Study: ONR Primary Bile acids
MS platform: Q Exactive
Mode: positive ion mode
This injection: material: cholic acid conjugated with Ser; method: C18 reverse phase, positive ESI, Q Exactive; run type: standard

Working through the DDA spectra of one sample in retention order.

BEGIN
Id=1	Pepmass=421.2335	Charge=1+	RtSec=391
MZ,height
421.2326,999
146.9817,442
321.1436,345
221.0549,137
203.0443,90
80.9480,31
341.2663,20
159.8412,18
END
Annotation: Likely formula C18H39O7P ([M+Na]+, ion C18H39NaO7P+).
Chance of each structure for C18H39O7P [M+Na]+: 0.17 Tri(butoxyethyl)phosphate, CCCCOCCOP(=O)(OCCOCCCC)OCCOCCCC; 0.83 none of these
Annotated peaks: 146.9817 C2H5NaO4P+; 203.0443 C6H13NaO4P+; 221.0549 C6H15NaO5P+; 321.1436 C12H27NaO6P+; 341.2663 C18H38NaO4+ (loss of HPO3); 421.2326 C18H39NaO7P+ precursor

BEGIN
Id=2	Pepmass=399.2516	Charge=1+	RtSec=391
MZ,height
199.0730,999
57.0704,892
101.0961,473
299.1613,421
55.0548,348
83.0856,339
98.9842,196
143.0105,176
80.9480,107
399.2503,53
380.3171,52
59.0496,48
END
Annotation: C18H39O7P, seen as [M+H]+; assigned to Tri(butoxyethyl)phosphate, CCCCOCCOP(=O)(OCCOCCCC)OCCOCCCC. Class: Organic phosphoric acids and derivatives.
Chance of each structure for C18H39O7P [M+H]+: 0.96 Tri(butoxyethyl)phosphate, CCCCOCCOP(=O)(OCCOCCCC)OCCOCCCC; 0.04 none of these
Annotated peaks: 55.0548 C4H7+; 57.0704 C4H9+ from *CCCC; 59.0496 C3H7O+; 83.0856 C6H11+; 98.9842 H4O4P+; 101.0961 C6H13O+ from *CCOCCCC; 143.0105 C2H8O5P+; 199.0730 C6H16O5P+; 299.1613 C12H28O6P+ from *OP(=O)(OCCOCCCC)OCCOCCCC; 399.2503 C18H40O7P+ precursor

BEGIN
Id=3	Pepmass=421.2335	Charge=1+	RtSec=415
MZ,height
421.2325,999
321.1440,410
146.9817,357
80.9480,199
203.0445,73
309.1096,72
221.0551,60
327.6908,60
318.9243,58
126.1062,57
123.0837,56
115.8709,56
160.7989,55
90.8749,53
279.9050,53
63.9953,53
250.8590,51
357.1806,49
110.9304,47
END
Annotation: Tri(butoxyethyl)phosphate, CCCCOCCOP(=O)(OCCOCCCC)OCCOCCCC or a close isomer (C18H39O7P, [M+Na]+). Class: Organic phosphoric acids and derivatives.
Chance of each structure for C18H39O7P [M+Na]+: 0.39 Tri(butoxyethyl)phosphate, CCCCOCCOP(=O)(OCCOCCCC)OCCOCCCC; 0.61 none of these
Annotated peaks: 63.9953 C4O+•; 146.9817 C2H5NaO4P+; 203.0445 C6H13NaO4P+; 221.0551 C6H15NaO5P+; 321.1440 C12H27NaO6P+; 421.2325 C18H39NaO7P+ precursor

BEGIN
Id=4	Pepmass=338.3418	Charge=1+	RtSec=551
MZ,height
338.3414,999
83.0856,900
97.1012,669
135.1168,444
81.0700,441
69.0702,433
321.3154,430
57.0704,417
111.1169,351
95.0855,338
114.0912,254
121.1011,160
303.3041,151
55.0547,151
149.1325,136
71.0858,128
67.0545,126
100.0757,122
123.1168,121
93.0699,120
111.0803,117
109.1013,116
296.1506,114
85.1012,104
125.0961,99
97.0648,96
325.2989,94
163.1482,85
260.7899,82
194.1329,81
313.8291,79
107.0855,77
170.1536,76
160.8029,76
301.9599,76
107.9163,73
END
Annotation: C22H43NO, [M+H]+: FA 22:1 amide or an isomer (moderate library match). Belongs to fatty acid amide.
Annotated peaks: 55.0547 C4H7+; 57.0704 C4H9+; 67.0545 C5H7+; 69.0702 C5H9+; 71.0858 C5H11+; 81.0700 C6H9+; 83.0856 C6H11+; 85.1012 C6H13+; 93.0699 C7H9+; 95.0855 C7H11+; 97.0648 C6H9O+; 97.1012 C7H13+; 100.0757 C5H10NO+; 107.0855 C8H11+; 109.1013 C8H13+; 111.0803 C7H11O+; 111.1169 C8H15+; 114.0912 C6H12NO+; 121.1011 C9H13+; 123.1168 C9H15+; 125.0961 C8H13O+; 135.1168 C10H15+; 149.1325 C11H17+; 163.1482 C12H19+; 170.1536 C10H20NO+; 303.3041 C22H39+ (loss of H2O + NH3); 321.3154 C22H41O+ (loss of NH3); 338.3414 C22H44NO+ precursor
